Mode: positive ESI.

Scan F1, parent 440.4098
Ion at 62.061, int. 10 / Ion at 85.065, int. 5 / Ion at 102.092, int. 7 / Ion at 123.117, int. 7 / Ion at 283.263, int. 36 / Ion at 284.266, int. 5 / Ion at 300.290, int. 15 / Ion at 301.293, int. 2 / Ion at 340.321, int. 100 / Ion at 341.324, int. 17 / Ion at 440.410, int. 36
C27H54NO3+; most likely C27H53NO3 as [M+H]+. No structure assigned. Class: Fatty Acyls. Elutes at 4.5 min.
Annotated peaks: 440.410 = C27H54NO3+ precursor | 340.321 = C21H42NO2+ (C6H12O lost) | 300.290 = C18H38NO2+ (C9H16O lost) | 283.263 = C18H35O2+ (C9H19NO lost) | 123.117 = C9H15+ | 102.092 = C5H12NO+ | 85.065 = C5H9O+ | 62.061 = C2H8NO+
Possible structures for C27H53NO3 [M+H]+ (probability): CCCCCCCCCCCCCCCC(=O)OCCN1C(C)(C)CC(O)CC1(C)C (in silico) (20%) | other (80%)

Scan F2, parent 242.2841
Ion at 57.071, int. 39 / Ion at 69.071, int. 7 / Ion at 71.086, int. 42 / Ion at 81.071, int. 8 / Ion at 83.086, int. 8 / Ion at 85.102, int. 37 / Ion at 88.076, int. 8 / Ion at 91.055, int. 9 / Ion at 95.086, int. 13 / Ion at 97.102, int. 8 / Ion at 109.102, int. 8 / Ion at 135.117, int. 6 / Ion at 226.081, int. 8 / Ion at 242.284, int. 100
Composition C16H36N+; not identified further. Class: Organonitrogen compounds. Elutes at 4.3 min.
Annotated peaks: 242.284 = C16H36N+ precursor | 97.102 = C7H13+ (C9H23N lost) | 85.102 = C6H13+ (C10H23N lost) | 83.086 = C6H11+ (C10H25N lost) | 71.086 = C5H11+ (C11H25N lost) | 69.071 = C5H9+ (C11H27N lost) | 57.071 = C4H9+ (C12H27N lost)

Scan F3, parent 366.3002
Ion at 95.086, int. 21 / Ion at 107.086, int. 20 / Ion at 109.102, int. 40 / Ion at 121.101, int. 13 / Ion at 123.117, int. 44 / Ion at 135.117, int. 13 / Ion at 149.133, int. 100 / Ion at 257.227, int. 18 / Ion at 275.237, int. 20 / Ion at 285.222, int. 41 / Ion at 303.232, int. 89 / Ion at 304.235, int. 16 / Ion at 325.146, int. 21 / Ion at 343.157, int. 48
C22H40NO3+; most likely C22H36O3 as [M+NH4]+. No structure assigned. Class: Prenol lipids. Elutes at 4.4 min.
Annotated peaks: 303.232 = C20H31O2+ (C2H9NO lost) | 285.222 = C20H29O+ (C2H11NO2 lost) | 275.237 = C19H31O+ (C3H9NO2 lost) | 257.227 = C19H29+ (C3H11NO3 lost) | 149.133 = C11H17+ | 135.117 = C10H15+ | 123.117 = C9H15+ | 121.101 = C9H13+ | 109.102 = C8H13+ | 107.086 = C8H11+ | 95.086 = C7H11+

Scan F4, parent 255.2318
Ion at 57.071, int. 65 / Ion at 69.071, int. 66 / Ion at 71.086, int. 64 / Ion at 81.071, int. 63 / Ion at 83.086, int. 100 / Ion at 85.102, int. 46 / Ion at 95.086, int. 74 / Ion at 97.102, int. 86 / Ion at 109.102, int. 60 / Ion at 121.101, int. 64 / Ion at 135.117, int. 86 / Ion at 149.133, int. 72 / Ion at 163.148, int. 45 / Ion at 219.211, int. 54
Composition C16H31O2+; not identified further. Class: Fatty Acyls. May be an in-source fragment. Elutes at 4.3 min.
Annotated peaks: 219.211 = C16H27+ (2 H2O lost) | 135.117 = C10H15+ (C6H16O2 lost) | 121.101 = C9H13+ (C7H18O2 lost) | 109.102 = C8H13+ (C8H18O2 lost) | 97.102 = C7H13+ (C9H18O2 lost) | 95.086 = C7H11+ (C9H20O2 lost) | 85.102 = C6H13+ (C10H18O2 lost) | 83.086 = C6H11+ (C10H20O2 lost) | 81.071 = C6H9+ (C10H22O2 lost) | 71.086 = C5H11+ (C11H20O2 lost) | 69.071 = C5H9+ (C11H22O2 lost) | 57.071 = C4H9+ (C12H22O2 lost)

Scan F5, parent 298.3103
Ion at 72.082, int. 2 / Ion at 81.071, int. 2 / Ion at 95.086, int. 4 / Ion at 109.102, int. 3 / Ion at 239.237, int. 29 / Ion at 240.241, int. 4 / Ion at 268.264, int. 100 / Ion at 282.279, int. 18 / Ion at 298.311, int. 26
Composition C19H40NO+; not identified further. Elutes at 4.1 min.
Annotated peaks: 298.311 = C19H40NO+ precursor | 282.279 = C18H36NO+ (CH4 lost) | 268.264 = C17H34NO+ (C2H6 lost) | 239.237 = C16H31O+ (C3H9N lost) | 95.086 = C7H11+
Possible structures for C19H40NO [M]+ (probability): trimethyl(5-oxohexadecyl)azanium, CCCCCCCCCCCC(=O)CCCC[N+](C)(C)C (16%) | other (84%)

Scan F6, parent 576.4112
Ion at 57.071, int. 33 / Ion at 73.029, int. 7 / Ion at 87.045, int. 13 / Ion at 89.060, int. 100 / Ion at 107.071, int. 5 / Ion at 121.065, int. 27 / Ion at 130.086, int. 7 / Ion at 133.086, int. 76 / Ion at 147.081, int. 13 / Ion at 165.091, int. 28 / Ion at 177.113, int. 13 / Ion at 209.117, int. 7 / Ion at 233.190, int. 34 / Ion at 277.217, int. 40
Composition C30H58NO9+; not identified further. Elutes at 4.5 min.
Annotated peaks: 277.217 = C18H29O2+ | 233.190 = C16H25O+ | 209.117 = C12H17O3+ | 177.113 = C8H17O4+ | 165.091 = C10H13O2+ | 147.081 = C10H11O+ | 133.086 = C6H13O3+ | 121.065 = C8H9O+ | 107.071 = C4H11O3+ | 89.060 = C4H9O2+ | 87.045 = C4H7O2+ | 73.029 = C3H5O2+ | 57.071 = C4H9+

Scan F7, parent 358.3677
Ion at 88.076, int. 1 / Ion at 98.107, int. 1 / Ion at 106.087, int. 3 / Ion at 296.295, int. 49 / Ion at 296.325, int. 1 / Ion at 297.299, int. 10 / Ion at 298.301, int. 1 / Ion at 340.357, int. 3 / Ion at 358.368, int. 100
Composition C22H48NO2+; not identified further. Elutes at 4.5 min.
Annotated peaks: 358.368 = C22H48NO2+ precursor | 296.295 = C19H38NO+ (C3H10O lost)

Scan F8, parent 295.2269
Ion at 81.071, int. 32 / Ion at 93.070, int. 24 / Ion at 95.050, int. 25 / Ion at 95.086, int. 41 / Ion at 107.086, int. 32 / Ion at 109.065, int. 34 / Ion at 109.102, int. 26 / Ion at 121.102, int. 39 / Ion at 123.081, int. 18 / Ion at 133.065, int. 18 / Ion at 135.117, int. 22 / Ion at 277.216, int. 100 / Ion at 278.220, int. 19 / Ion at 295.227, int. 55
C18H31O3+; most likely C18H30O3 as [M+H]+. No structure assigned. Elutes at 4.1 min.
Annotated peaks: 295.227 = C18H31O3+ precursor | 277.216 = C18H29O2+ (H2O lost) | 135.117 = C10H15+ (C8H16O3 lost) | 133.065 = C9H9O+ (C9H22O2 lost) | 123.081 = C8H11O+ (C10H20O2 lost) | 121.102 = C9H13+ (C9H18O3 lost) | 109.102 = C8H13+ (C10H18O3 lost) | 109.065 = C7H9O+ (C11H22O2 lost) | 107.086 = C8H11+ (C10H20O3 lost) | 95.086 = C7H11+ | 95.050 = C6H7O+ | 93.070 = C7H9+ | 81.071 = C6H9+

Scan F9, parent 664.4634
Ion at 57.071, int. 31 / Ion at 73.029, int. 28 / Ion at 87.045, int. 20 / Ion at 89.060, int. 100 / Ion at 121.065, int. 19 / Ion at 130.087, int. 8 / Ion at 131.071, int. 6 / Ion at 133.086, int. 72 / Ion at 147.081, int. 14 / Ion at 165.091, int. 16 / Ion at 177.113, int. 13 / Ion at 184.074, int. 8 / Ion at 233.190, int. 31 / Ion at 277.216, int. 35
Composition C34H66NO11+; not identified further. Elutes at 4.6 min.
Annotated peaks: 277.216 = C18H29O2+ | 233.190 = C16H25O+ | 177.113 = C8H17O4+ | 165.091 = C10H13O2+ | 147.081 = C10H11O+ | 133.086 = C6H13O3+ | 131.071 = C6H11O3+ | 121.065 = C8H9O+ | 89.060 = C4H9O2+ | 87.045 = C4H7O2+ | 73.029 = C3H5O2+ | 57.071 = C4H9+

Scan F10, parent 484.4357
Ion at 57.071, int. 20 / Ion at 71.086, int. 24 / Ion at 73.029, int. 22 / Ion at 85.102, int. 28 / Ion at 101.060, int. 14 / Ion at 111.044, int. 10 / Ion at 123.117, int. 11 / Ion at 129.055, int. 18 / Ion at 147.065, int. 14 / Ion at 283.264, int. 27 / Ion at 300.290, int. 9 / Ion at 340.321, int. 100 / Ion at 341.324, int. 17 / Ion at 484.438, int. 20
Best ion formula, uncertain: C29H58NO4+. Elutes at 4.5 min.
Annotated peaks: 484.438 = C29H58NO4+ precursor | 340.321 = C21H42NO2+ (C8H16O2 lost) | 300.290 = C18H38NO2+ (C11H20O2 lost) | 283.264 = C18H35O2+ | 147.065 = C6H11O4+ | 129.055 = C6H9O3+ | 123.117 = C9H15+ | 111.044 = C6H7O2+ | 101.060 = C5H9O2+ | 85.102 = C6H13+ | 73.029 = C3H5O2+ | 71.086 = C5H11+ | 57.071 = C4H9+

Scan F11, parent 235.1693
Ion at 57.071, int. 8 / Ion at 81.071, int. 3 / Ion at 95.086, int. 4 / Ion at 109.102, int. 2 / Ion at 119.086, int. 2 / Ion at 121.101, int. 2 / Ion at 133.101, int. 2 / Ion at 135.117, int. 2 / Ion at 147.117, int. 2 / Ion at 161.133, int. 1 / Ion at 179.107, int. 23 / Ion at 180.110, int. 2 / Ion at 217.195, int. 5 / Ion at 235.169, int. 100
C15H23O2+; most likely C15H22O2 as [M+H]+. No structure assigned. Elutes at 4.4 min.
Annotated peaks: 235.169 = C15H23O2+ precursor | 179.107 = C11H15O2+ (C4H8 lost) | 161.133 = C12H17+ (C3H6O2 lost) | 147.117 = C11H15+ (C4H8O2 lost) | 135.117 = C10H15+ (C5H8O2 lost) | 133.101 = C10H13+ (C5H10O2 lost) | 121.101 = C9H13+ (C6H10O2 lost) | 119.086 = C9H11+ (C6H12O2 lost) | 109.102 = C8H13+ (C7H10O2 lost) | 95.086 = C7H11+ (C8H12O2 lost) | 81.071 = C6H9+ (C9H14O2 lost) | 57.071 = C4H9+ (C11H14O2 lost)
Possible structures for C15H22O2 [M+H]+ (probability): 3,5-Ditert-butyl-4-hydroxybenzaldehyde, CC(C)(C)c1cc(C=O)cc(C(C)(C)C)c1O (19%) | 3,5-Di-tert-butylsalicylaldehyde, CC(C)(C)c1cc(C=O)c(O)c(C(C)(C)C)c1 (13%) | 3,5-Di-tert-butylbenzoic acid, CC(C)(C)c1cc(C(=O)O)cc(C(C)(C)C)c1 (4%) | other (64%)

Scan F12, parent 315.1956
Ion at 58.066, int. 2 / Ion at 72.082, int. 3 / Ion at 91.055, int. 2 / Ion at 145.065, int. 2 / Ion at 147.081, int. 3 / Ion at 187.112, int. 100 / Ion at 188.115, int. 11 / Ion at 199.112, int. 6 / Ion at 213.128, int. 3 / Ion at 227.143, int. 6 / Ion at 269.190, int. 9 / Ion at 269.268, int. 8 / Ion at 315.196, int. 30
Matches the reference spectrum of 1,4a-dimethyl-9-oxo-7-propan-2-yl-3,4,10,10a-tetrahydro-2H-phenanthrene-1-carboxylic acid. Formula C20H26O3, ion [M+H]+, structure CC(C)c1ccc2c(c1)C(=O)CC1C(C)(C(=O)O)CCCC21C. Isomers are not excluded. Belongs to Prenol lipids. Elutes at 4.3 min.
Annotated peaks: 315.196 = C20H27O3+ precursor | 269.190 = C19H25O+ (CH2O2 lost) | 227.143 = C16H19O+ (C4H8O2 lost) | 213.128 = C15H17O+ (C5H10O2 lost) | 199.112 = C14H15O+ (C6H12O2 lost) | 187.112 = C13H15O+ (C7H12O2 lost) | 147.081 = C10H11O+ (C10H16O2 lost) | 145.065 = C10H9O+ (C10H18O2 lost)

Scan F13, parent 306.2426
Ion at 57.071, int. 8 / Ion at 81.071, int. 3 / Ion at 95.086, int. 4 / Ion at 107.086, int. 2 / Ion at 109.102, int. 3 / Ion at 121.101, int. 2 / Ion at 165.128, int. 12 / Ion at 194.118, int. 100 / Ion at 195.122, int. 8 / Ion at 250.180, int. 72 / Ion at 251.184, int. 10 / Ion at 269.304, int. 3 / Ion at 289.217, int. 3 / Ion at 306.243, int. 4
Composition C19H32NO2+; not identified further. Class: Benzene and substituted derivatives. Elutes at 4.3 min.
Annotated peaks: 306.243 = C19H32NO2+ precursor | 250.180 = C15H24NO2+ (C4H8 lost) | 194.118 = C11H16NO2+ (C8H16 lost) | 165.128 = C11H17O+ (C8H15NO lost) | 95.086 = C7H11+ | 57.071 = C4H9+

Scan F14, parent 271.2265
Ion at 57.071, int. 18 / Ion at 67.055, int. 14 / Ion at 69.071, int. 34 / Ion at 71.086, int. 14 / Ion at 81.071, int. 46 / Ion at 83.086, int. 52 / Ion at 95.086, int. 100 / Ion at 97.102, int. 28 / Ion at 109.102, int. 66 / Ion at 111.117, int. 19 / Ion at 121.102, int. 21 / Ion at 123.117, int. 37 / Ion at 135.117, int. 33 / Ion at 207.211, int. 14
C16H31O3+; most likely C16H30O3 as [M+H]+. No structure assigned. Elutes at 4.4 min.
Annotated peaks: 207.211 = C15H27+ (CH2O2 + H2O lost) | 135.117 = C10H15+ (C6H16O3 lost) | 123.117 = C9H15+ (C7H16O3 lost) | 121.102 = C9H13+ (C7H18O3 lost) | 111.117 = C8H15+ (C8H16O3 lost) | 109.102 = C8H13+ (C8H18O3 lost) | 97.102 = C7H13+ (C9H18O3 lost) | 95.086 = C7H11+ (C9H20O3 lost) | 83.086 = C6H11+ (C10H20O3 lost) | 81.071 = C6H9+ (C10H22O3 lost) | 71.086 = C5H11+ | 69.071 = C5H9+ | 67.055 = C5H7+ | 57.071 = C4H9+

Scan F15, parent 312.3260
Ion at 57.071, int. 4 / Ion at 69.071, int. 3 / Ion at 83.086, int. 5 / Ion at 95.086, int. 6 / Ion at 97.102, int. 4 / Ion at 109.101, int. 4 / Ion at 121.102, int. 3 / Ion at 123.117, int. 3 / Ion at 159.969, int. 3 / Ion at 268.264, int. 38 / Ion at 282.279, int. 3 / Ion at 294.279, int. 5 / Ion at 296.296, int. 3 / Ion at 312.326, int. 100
Composition C20H42NO+; not identified further. Elutes at 4.3 min.
Annotated peaks: 312.326 = C20H42NO+ precursor | 296.296 = C19H38NO+ (CH4 lost) | 282.279 = C18H36NO+ (C2H6 lost) | 268.264 = C17H34NO+ (C3H8 lost) | 123.117 = C9H15+ (C11H27NO lost) | 121.102 = C9H13+ (C11H29NO lost) | 109.101 = C8H13+ | 97.102 = C7H13+ | 95.086 = C7H11+ | 83.086 = C6H11+ | 69.071 = C5H9+ | 57.071 = C4H9+

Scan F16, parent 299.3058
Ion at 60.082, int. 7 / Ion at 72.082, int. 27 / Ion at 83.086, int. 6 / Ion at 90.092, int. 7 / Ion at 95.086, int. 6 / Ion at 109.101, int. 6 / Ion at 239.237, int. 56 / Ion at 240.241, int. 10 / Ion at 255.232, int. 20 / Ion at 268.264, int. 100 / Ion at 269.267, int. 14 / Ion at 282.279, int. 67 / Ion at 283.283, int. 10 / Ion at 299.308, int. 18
Composition C18H39N2O+; not identified further. Elutes at 4.2 min.
Annotated peaks: 299.308 = C18H39N2O+ precursor | 282.279 = C18H36NO+ (NH3 lost) | 268.264 = C17H34NO+ (CH5N lost) | 239.237 = C16H31O+ (C2H8N2 lost) | 109.101 = C8H13+ (C10H26N2O lost) | 95.086 = C7H11+ | 90.092 = C4H12NO+ | 83.086 = C6H11+ | 72.082 = C4H10N+ | 60.082 = C3H10N+

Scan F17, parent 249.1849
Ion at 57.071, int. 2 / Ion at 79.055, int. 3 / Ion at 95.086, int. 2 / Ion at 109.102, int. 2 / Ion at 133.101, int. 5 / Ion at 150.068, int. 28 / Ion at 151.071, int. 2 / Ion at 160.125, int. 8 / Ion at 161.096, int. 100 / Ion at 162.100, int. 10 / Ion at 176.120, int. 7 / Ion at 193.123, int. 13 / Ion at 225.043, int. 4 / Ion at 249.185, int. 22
Composition C16H25O2+; not identified further. Elutes at 4.5 min.
Annotated peaks: 249.185 = C16H25O2+ precursor | 193.123 = C12H17O2+ (C4H8 lost) | 161.096 = C11H13O+ (C5H12O lost) | 150.068 = C9H10O2+• | 133.101 = C10H13+ (C6H12O2 lost)

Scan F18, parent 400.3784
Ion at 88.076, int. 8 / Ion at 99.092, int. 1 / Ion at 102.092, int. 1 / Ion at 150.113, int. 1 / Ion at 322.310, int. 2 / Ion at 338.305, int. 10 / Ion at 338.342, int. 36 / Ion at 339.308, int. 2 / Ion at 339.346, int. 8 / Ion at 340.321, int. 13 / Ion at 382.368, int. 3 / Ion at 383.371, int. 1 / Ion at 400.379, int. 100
Composition C24H50NO3+; not identified further. Elutes at 4.3 min.
Annotated peaks: 400.379 = C24H50NO3+ precursor | 382.368 = C24H48NO2+ (H2O lost) | 340.321 = C21H42NO2+ (C3H8O lost) | 338.342 = C22H44NO+ (C2H6O2 lost) | 322.310 = C21H40NO+ (C3H10O2 lost) | 102.092 = C5H12NO+ | 88.076 = C4H10NO+
Possible structures (probability): CCCCCCCCC=CCCCCCCCCN(CCO)CCOCCO as [M+H]+ (26%) | tris(2-hydroxyethyl)-[(Z)-octadec-9-enyl]azanium, CCCCCCCCC=CCCCCCCCC[N+](CCO)(CCO)CCO as [M]+ (3%) | other (71%)

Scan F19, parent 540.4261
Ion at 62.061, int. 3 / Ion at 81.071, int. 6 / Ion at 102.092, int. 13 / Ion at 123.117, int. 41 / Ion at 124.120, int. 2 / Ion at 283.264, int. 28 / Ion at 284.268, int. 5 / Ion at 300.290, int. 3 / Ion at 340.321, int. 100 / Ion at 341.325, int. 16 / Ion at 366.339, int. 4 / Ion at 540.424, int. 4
Composition C31H58NO6+; not identified further. Class: Fatty Acyls. Elutes at 4.5 min.
Annotated peaks: 540.424 = C31H58NO6+ precursor | 366.339 = C23H44NO2+ (C8H14O4 lost) | 340.321 = C21H42NO2+ | 283.264 = C18H35O2+ | 123.117 = C9H15+ | 102.092 = C5H12NO+ | 81.071 = C6H9+

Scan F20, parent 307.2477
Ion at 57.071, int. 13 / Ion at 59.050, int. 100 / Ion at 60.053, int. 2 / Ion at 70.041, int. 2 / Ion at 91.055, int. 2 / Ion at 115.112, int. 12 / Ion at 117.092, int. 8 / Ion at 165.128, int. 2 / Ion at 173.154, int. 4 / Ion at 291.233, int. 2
C16H35O5+; most likely C16H34O5 as [M+H]+. No structure assigned. Class: Organooxygen compounds. Elutes at 4.1 min.
Annotated peaks: 173.154 = C10H21O2+ (C6H14O3 lost) | 117.092 = C6H13O2+ (C10H22O3 lost) | 115.112 = C7H15O+ (C9H20O4 lost) | 59.050 = C3H7O+ | 57.071 = C4H9+
Possible structures for C16H34O5 [M+H]+ (probability): CCCCOCC(C)OCC(C)OCC(C)OCC(C)O (30%) | 3-[3-[3-(3-butoxypropoxy)propoxy]propoxy]propan-1-ol, CCCCOCCCOCCCOCCCOCCCO (24%) | 2-[2-[2-(2-butoxypropoxy)propoxy]propoxy]propan-1-ol, CCCCOC(C)COC(C)COC(C)COC(C)CO (5%) | other (41%)

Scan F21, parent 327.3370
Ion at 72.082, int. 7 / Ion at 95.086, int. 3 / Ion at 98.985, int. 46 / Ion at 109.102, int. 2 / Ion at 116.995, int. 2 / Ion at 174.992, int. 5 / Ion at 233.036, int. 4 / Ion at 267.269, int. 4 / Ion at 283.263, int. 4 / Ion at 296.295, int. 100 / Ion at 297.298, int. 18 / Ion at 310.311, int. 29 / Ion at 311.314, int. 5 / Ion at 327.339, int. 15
C20H43N2O+; most likely C20H42N2O as [M+H]+. No structure assigned. Elutes at 4.4 min.
Annotated peaks: 327.339 = C20H43N2O+ precursor | 310.311 = C20H40NO+ (NH3 lost) | 296.295 = C19H38NO+ (CH5N lost) | 72.082 = C4H10N+
Possible structures for C20H42N2O [M+H]+ (probability): N-[3-(methylamino)propyl]hexadecanamide, CCCCCCCCCCCCCCCC(=O)NCCCNC (24%) | CCCCCCCCCCCCCCCC(=O)N(C)CCCN (in silico) (3%) | other (73%)

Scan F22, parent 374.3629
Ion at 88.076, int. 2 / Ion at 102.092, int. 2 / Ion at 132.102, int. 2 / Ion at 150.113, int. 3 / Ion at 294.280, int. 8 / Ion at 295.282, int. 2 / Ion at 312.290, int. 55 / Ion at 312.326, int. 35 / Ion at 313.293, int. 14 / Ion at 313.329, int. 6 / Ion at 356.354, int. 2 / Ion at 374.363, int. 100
Composition C22H48NO3+; not identified further. Elutes at 4.2 min.
Annotated peaks: 374.363 = C22H48NO3+ precursor | 356.354 = C22H46NO2+ (H2O lost) | 312.326 = C20H42NO+ (C2H6O2 lost) | 312.290 = C19H38NO2+ (C3H10O lost) | 294.280 = C19H36NO+ (C3H12O2 lost) | 150.113 = C6H16NO3+ | 88.076 = C4H10NO+
Possible structures (probability): hexadecyl-tris(2-hydroxyethyl)azanium, CCCCCCCCCCCCCCCC[N+](CCO)(CCO)CCO as [M]+ (27%) | 2-[hexadecyl-[2-(2-hydroxyethoxy)ethyl]amino]ethanol, CCCCCCCCCCCCCCCCN(CCO)CCOCCO as [M+H]+ (4%) | other (69%)

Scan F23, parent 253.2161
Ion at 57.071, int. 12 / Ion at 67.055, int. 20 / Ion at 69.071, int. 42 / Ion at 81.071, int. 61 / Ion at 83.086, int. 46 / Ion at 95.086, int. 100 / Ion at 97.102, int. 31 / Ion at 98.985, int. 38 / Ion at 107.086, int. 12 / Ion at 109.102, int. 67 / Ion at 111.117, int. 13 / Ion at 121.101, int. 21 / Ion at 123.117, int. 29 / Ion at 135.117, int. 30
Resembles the [M+H-H2O]+ spectrum of FA 16:1 (m/z 237.2213); the precursor differs by +O. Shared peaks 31, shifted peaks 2. That gives C16H29O2+. Likely change: an extra oxygen (hydroxylated or oxidized form). Treat the relationship as a lead only. Elutes at 4.4 min.
Annotated peaks: 135.117 = C10H15+ (C6H14O2 lost) | 123.117 = C9H15+ (C7H14O2 lost) | 121.101 = C9H13+ (C7H16O2 lost) | 111.117 = C8H15+ (C8H14O2 lost) | 109.102 = C8H13+ (C8H16O2 lost) | 107.086 = C8H11+ (C8H18O2 lost) | 97.102 = C7H13+ (C9H16O2 lost) | 95.086 = C7H11+ (C9H18O2 lost) | 83.086 = C6H11+ (C10H18O2 lost) | 81.071 = C6H9+ (C10H20O2 lost) | 69.071 = C5H9+ (C11H20O2 lost) | 67.055 = C5H7+ (C11H22O2 lost) | 57.071 = C4H9+ (C12H20O2 lost)

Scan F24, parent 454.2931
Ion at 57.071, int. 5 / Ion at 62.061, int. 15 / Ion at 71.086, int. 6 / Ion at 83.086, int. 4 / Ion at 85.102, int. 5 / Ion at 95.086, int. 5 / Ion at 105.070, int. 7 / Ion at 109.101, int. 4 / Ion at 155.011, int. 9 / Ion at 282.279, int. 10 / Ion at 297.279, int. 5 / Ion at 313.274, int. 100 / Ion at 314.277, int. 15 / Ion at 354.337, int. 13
Level 3: LPE 16:0 | C21H44NO7P | [M+H]+. Elutes at 4.6 min.
Annotated peaks: 313.274 = C19H37O3+ (C2H8NO4P lost) | 297.279 = C19H37O2+ (C2H8NO5P lost) | 282.279 = C18H36NO+ (C3H9O6P lost) | 155.011 = C3H8O5P+ | 105.070 = C8H9+ | 95.086 = C7H11+ | 85.102 = C6H13+ | 83.086 = C6H11+ | 71.086 = C5H11+ | 62.061 = C2H8NO+ | 57.071 = C4H9+

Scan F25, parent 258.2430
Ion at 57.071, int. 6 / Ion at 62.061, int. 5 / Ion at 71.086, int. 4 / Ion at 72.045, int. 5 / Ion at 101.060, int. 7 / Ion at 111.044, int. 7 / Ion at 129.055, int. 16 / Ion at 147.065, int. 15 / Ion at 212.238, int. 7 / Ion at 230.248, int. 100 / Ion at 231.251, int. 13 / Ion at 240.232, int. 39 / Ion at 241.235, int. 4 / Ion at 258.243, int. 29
C15H32NO2+; most likely C15H31NO2 as [M+H]+. No structure assigned. Elutes at 4.6 min.
Annotated peaks: 258.243 = C15H32NO2+ precursor | 240.232 = C15H30NO+ (H2O lost) | 230.248 = C14H32NO+ (CO lost) | 212.238 = C14H30N+ (CH2O2 lost) | 101.060 = C5H9O2+ (C10H23N lost) | 72.045 = C3H6NO+ (C12H26O lost) | 71.086 = C5H11+ (C10H21NO2 lost) | 62.061 = C2H8NO+ (C13H24O lost) | 57.071 = C4H9+

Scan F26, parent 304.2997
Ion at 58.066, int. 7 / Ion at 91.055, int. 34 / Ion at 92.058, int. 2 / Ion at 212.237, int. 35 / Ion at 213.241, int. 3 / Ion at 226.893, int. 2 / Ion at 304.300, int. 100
[M]+ of C21H38N: Benzododecinium, CCCCCCCCCCCC[N+](C)(C)Cc1ccccc1, or an isomer much like it. Class: Benzene and substituted derivatives. Elutes at 4.1 min.
Annotated peaks: 304.300 = C21H38N+ precursor | 212.237 = C14H30N+ (C7H8 lost) | 91.055 = C7H7+ | 58.066 = C3H8N+
Possible structures for C21H38N [M]+ (probability): Benzododecinium, CCCCCCCCCCCC[N+](C)(C)Cc1ccccc1 (95%) | other (5%)

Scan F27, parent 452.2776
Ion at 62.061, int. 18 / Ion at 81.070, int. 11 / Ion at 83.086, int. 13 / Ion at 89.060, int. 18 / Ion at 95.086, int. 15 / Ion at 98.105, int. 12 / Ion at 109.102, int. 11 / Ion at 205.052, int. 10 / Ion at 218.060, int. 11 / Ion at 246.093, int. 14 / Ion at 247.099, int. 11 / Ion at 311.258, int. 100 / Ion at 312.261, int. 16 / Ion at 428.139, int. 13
Level 3: LPE 16:1 | C21H42NO7P | [M+H]+. Double-bond position and branching are not determined. Elutes at 4.3 min.
Annotated peaks: 311.258 = C19H35O3+ (C2H8NO4P lost) | 109.102 = C8H13+ | 95.086 = C7H11+ | 89.060 = C4H9O2+ | 83.086 = C6H11+ | 81.070 = C6H9+ | 62.061 = C2H8NO+

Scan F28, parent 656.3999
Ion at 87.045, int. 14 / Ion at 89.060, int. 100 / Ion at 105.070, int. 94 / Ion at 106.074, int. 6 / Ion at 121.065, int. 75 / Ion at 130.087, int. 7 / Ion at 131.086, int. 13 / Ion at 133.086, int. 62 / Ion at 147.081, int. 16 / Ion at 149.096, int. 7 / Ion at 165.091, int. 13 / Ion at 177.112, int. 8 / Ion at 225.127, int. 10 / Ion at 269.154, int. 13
C34H58NO11+; most likely C34H54O11 as [M+NH4]+. No structure assigned. Elutes at 4.0 min.
Annotated peaks: 269.154 = C18H21O2+ | 225.127 = C16H17O+ | 177.112 = C8H17O4+ | 165.091 = C10H13O2+ | 149.096 = C10H13O+ | 147.081 = C10H11O+ | 133.086 = C6H13O3+ | 131.086 = C10H11+ | 121.065 = C8H9O+ | 105.070 = C8H9+ | 89.060 = C4H9O2+ | 87.045 = C4H7O2+
Possible structures for C34H54O11 [M+NH4]+ (probability): CC(c1ccccc1)c1ccc(OCCOCCOCCOCCOCCOCCOCCOCCOCCOCCO)cc1 (in silico) (8%) | CC(c1ccccc1)c1ccccc1OCCOCCOCCOCCOCCOCCOCCOCCOCCOCCO (in silico) (3%) | other (89%)

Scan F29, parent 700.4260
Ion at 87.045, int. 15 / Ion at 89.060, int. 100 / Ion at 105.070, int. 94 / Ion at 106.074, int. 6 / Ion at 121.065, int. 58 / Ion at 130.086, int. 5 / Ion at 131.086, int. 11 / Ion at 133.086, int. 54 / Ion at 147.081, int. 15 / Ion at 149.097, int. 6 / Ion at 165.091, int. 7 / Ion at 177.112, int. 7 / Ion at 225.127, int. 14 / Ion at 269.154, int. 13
C36H62NO12+; most likely C36H58O12 as [M+NH4]+. No structure assigned. Elutes at 4.0 min.
Annotated peaks: 269.154 = C18H21O2+ | 225.127 = C16H17O+ | 177.112 = C8H17O4+ | 165.091 = C10H13O2+ | 149.097 = C10H13O+ | 147.081 = C10H11O+ | 133.086 = C6H13O3+ | 131.086 = C10H11+ | 121.065 = C8H9O+ | 105.070 = C8H9+ | 89.060 = C4H9O2+ | 87.045 = C4H7O2+

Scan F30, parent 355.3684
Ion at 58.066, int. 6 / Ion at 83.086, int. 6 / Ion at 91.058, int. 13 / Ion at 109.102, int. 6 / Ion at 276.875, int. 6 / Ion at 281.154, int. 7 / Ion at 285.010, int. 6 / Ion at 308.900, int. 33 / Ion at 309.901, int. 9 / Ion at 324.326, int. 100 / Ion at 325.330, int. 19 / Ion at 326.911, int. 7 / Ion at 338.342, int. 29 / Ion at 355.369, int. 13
C22H47N2O+; most likely C22H46N2O as [M+H]+. No structure assigned. Elutes at 4.5 min.
Annotated peaks: 355.369 = C22H47N2O+ precursor | 338.342 = C22H44NO+ (NH3 lost) | 324.326 = C21H42NO+ (CH5N lost) | 109.102 = C8H13+ | 83.086 = C6H11+ | 58.066 = C3H8N+
Possible structures for C22H46N2O [M+H]+ (probability): N-[3-(methylamino)propyl]octadecanamide, CCCCCCCCCCCCCCCCCC(=O)NCCCNC (18%) | other (82%)

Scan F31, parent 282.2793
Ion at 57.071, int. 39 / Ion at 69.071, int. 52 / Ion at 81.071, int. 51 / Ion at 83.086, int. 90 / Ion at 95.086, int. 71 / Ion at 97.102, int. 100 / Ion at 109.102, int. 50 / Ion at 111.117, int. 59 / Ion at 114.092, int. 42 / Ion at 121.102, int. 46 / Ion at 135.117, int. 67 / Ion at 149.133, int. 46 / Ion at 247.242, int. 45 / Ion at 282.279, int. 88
Composition C18H36NO+; not identified further. Class: Fatty Acyls. Elutes at 4.5 min.
Annotated peaks: 282.279 = C18H36NO+ precursor | 247.242 = C18H31+ (H2O + NH3 lost) | 149.133 = C11H17+ (C7H19NO lost) | 135.117 = C10H15+ (C8H21NO lost) | 121.102 = C9H13+ (C9H23NO lost) | 114.092 = C6H12NO+ (C12H24 lost) | 111.117 = C8H15+ (C10H21NO lost) | 109.102 = C8H13+ (C10H23NO lost) | 97.102 = C7H13+ (C11H23NO lost) | 95.086 = C7H11+ (C11H25NO lost) | 83.086 = C6H11+ (C12H25NO lost) | 81.071 = C6H9+ | 69.071 = C5H9+ | 57.071 = C4H9+

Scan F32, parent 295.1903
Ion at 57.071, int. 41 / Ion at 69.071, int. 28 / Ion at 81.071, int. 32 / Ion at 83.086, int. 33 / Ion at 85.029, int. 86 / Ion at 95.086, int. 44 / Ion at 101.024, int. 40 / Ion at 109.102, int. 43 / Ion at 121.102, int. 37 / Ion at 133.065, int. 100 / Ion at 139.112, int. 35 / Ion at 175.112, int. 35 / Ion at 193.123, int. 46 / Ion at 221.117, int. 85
Composition C17H27O4+; not identified further. Elutes at 4.1 min.
Annotated peaks: 221.117 = C13H17O3+ (C4H10O lost) | 193.123 = C12H17O2+ (C5H10O2 lost) | 175.112 = C12H15O+ (C5H12O3 lost) | 139.112 = C9H15O+ (C8H12O3 lost) | 133.065 = C9H9O+ (C8H18O3 lost) | 121.102 = C9H13+ (C8H14O4 lost) | 109.102 = C8H13+ (C9H14O4 lost) | 101.024 = C4H5O3+ (C13H22O lost) | 95.086 = C7H11+ | 85.029 = C4H5O2+ | 83.086 = C6H11+ | 81.071 = C6H9+ | 69.071 = C5H9+ | 57.071 = C4H9+

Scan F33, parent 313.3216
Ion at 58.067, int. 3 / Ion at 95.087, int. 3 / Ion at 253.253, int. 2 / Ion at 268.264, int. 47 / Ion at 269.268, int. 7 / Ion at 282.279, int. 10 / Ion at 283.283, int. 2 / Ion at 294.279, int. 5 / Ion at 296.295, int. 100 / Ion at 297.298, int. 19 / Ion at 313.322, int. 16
Composition C19H41N2O+; not identified further. Elutes at 4.2 min.
Annotated peaks: 313.322 = C19H41N2O+ precursor | 296.295 = C19H38NO+ (NH3 lost) | 282.279 = C18H36NO+ (CH5N lost) | 268.264 = C17H34NO+ (C2H7N lost)

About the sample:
Species: Mus musculus
Instrument: Q Exactive Plus
Study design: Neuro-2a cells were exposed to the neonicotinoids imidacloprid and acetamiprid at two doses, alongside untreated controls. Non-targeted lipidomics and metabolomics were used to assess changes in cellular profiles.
Sample metadata: material: cells; treatment: imidacloprid; strain: Neuro-2a
Project: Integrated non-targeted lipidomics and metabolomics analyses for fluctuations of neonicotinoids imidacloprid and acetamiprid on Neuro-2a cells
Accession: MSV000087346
